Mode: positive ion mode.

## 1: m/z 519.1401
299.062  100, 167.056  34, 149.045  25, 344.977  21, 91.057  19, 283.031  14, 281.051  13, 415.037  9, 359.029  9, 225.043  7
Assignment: Unknown. It comes off at 7.8 min.

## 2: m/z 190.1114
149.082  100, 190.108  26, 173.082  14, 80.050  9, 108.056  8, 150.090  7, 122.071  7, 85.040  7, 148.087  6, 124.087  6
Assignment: Ion formula C9H12N5+; adduct and structure open. Confidence 0.90. It comes off at 7.8 min.
Peak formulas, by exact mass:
80.050: C5H6N+ (loss of C4H6N4)
108.056: C5H6N3+ (loss of C4H6N2)
122.071: C6H8N3+ (loss of C3H4N2)
124.087: C6H10N3+ (loss of C3H2N2)
148.087: C8H10N3+ (loss of CH2N2)
149.082: C7H9N4+ (loss of C2H3N)
173.082: C9H9N4+ (loss of NH3)
190.108: C9H12N5+ precursor

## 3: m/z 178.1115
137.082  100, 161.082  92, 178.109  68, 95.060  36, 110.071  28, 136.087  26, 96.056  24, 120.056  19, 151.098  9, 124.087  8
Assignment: Ion formula C8H12N5+; adduct and structure open. Confidence 0.92. It comes off at 7.8 min.
Peak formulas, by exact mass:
95.060: C5H7N2+ (loss of C3H5N3)
96.056: C4H6N3+ (loss of C4H6N2)
110.071: C5H8N3+ (loss of C3H4N2)
120.056: C6H6N3+ (loss of C2H6N2)
124.087: C6H10N3+ (loss of C2H2N2)
136.087: C7H10N3+ (loss of CH2N2)
137.082: C6H9N4+ (loss of C2H3N)
151.098: C7H11N4+ (loss of HCN)
161.082: C8H9N4+ (loss of NH3)
178.109: C8H12N5+ precursor

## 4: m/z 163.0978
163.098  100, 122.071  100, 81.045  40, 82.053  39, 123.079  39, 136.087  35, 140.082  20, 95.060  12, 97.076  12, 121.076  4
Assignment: Ion formula C8H11N4+; adduct and structure open. Confidence 1.00. It comes off at 7.8 min.
Peak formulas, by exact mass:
81.045: C4H5N2+ (loss of C4H6N2)
95.060: C5H7N2+ (loss of C3H4N2)
97.076: C5H9N2+ (loss of C3H2N2)
121.076: C7H9N2+ (loss of CH2N2)
122.071: C6H8N3+ (loss of C2H3N)
123.079: C6H9N3+•
136.087: C7H10N3+ (loss of HCN)
163.098: C8H11N4+ precursor

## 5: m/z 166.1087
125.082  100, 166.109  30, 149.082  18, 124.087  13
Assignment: Ion formula C7H12N5+; adduct and structure open. Confidence 1.00. It comes off at 7.8 min.
Peak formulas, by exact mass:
124.087: C6H10N3+ (loss of CH2N2)
125.082: C5H9N4+ (loss of C2H3N)
149.082: C7H9N4+ (loss of NH3)
166.109: C7H12N5+ precursor

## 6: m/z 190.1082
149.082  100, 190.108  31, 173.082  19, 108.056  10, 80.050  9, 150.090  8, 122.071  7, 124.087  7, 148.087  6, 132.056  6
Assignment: Ion formula C9H12N5+; adduct and structure open. Confidence 0.99. It comes off at 7.8 min.
Peak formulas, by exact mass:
80.050: C5H6N+ (loss of C4H6N4)
108.056: C5H6N3+ (loss of C4H6N2)
122.071: C6H8N3+ (loss of C3H4N2)
124.087: C6H10N3+ (loss of C3H2N2)
132.056: C7H6N3+ (loss of C2H6N2)
148.087: C8H10N3+ (loss of CH2N2)
149.082: C7H9N4+ (loss of C2H3N)
173.082: C9H9N4+ (loss of NH3)
190.108: C9H12N5+ precursor

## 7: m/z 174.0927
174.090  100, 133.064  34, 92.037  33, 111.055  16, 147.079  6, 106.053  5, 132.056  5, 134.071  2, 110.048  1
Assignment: Unknown. It comes off at 7.8 min.

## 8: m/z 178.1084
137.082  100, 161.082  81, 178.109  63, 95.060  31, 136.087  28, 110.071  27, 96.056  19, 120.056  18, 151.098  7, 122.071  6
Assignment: Ion formula C8H12N5+; adduct and structure open. Confidence 1.00. It comes off at 7.9 min.
Peak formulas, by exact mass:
95.060: C5H7N2+ (loss of C3H5N3)
96.056: C4H6N3+ (loss of C4H6N2)
110.071: C5H8N3+ (loss of C3H4N2)
120.056: C6H6N3+ (loss of C2H6N2)
122.071: C6H8N3+ (loss of C2H4N2)
136.087: C7H10N3+ (loss of CH2N2)
137.082: C6H9N4+ (loss of C2H3N)
151.098: C7H11N4+ (loss of HCN)
161.082: C8H9N4+ (loss of NH3)
178.109: C8H12N5+ precursor

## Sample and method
MS platform: Q Exactive
Study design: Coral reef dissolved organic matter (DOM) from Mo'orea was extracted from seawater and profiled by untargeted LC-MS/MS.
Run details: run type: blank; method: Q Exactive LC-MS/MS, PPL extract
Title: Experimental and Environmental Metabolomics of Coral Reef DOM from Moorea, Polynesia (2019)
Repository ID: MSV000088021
